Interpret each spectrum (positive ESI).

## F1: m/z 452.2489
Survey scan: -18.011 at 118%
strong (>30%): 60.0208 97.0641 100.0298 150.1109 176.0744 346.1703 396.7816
Not annotated. Retention 28.4 min. CE 30.

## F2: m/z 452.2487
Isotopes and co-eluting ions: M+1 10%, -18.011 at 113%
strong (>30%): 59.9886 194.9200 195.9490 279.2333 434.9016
Unassigned. Retention 28.8 min. CE 30.

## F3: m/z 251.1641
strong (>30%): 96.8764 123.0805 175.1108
Composition C15H23O3+; not identified further. Confidence 0.96. Retention 28.8 min. CE 30.
Peaks:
175.1108 C12H15O+ (C3H8O2 lost)
123.0805 C8H11O+ (C7H12O2 lost)

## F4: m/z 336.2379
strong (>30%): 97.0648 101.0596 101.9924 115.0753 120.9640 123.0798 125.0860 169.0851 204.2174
Composition C16H34NO6+; not identified further. Confidence 0.98. Retention 28.9 min. CE 30.
Peaks:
169.0851 C9H13O3+ (C7H21NO3 lost)
123.0798 C8H11O+
115.0753 C6H11O2+
101.0596 C5H9O2+
97.0648 C6H9O+

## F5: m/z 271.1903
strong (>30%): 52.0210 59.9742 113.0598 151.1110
Composition C15H27O4+; not identified further. Confidence 0.96. Retention 29.3 min. CE 30.
Structure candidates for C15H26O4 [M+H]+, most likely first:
diethyl 2-butan-2-yl-2-[(E)-but-1-enyl]propanedioate, CCC=CC(C(=O)OCC)(C(=O)OCC)C(C)CC 15%
diethyl 2-[(E)-hept-1-enyl]-2-methylpropanedioate, CCCCCC=CC(C)(C(=O)OCC)C(=O)OCC 4%
diethyl 2-pentan-2-yl-2-prop-2-enylpropanedioate, C=CCC(C(=O)OCC)(C(=O)OCC)C(C)CCC 4%
not listed 77%
Peaks:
151.1110 C10H15O+ (C5H12O3 lost)
113.0598 C6H9O2+ (C9H18O2 lost)

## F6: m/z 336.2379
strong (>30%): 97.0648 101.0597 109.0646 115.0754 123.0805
Composition C16H34NO6+; not identified further. Confidence 0.94. Retention 29.6 min. CE 30.
Peaks:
123.0805 C8H11O+
115.0754 C6H11O2+
109.0646 C7H9O+
101.0597 C5H9O2+
97.0648 C6H9O+

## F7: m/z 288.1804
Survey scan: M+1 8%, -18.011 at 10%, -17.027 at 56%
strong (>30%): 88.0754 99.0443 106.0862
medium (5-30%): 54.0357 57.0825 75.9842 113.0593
Composition C14H26NO5+; not identified further. Confidence 0.97. Retention 29.6 min. CE 30.
Peaks:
113.0593 C6H9O2+ (C8H17NO3 lost)
106.0862 C4H12NO2+ (C10H14O3 lost)
99.0443 C5H7O2+ (C9H19NO3 lost)
88.0754 C4H10NO+

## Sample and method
Species: Caenorhabditis elegans
Instrument: Thermo Orbitrap ID-X Tribrid
Study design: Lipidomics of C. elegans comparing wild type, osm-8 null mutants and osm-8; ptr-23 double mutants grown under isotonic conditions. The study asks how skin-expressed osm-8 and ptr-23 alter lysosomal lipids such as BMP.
Sample: genotype: osm-8(dr170) ptr-23(dr180) double mutant; material: whole worms (day 1 adults); method: positive mode lipidomics, C18; time: day 1 adult; medium: NGM plates with OP50, 51 mM NaCl
Data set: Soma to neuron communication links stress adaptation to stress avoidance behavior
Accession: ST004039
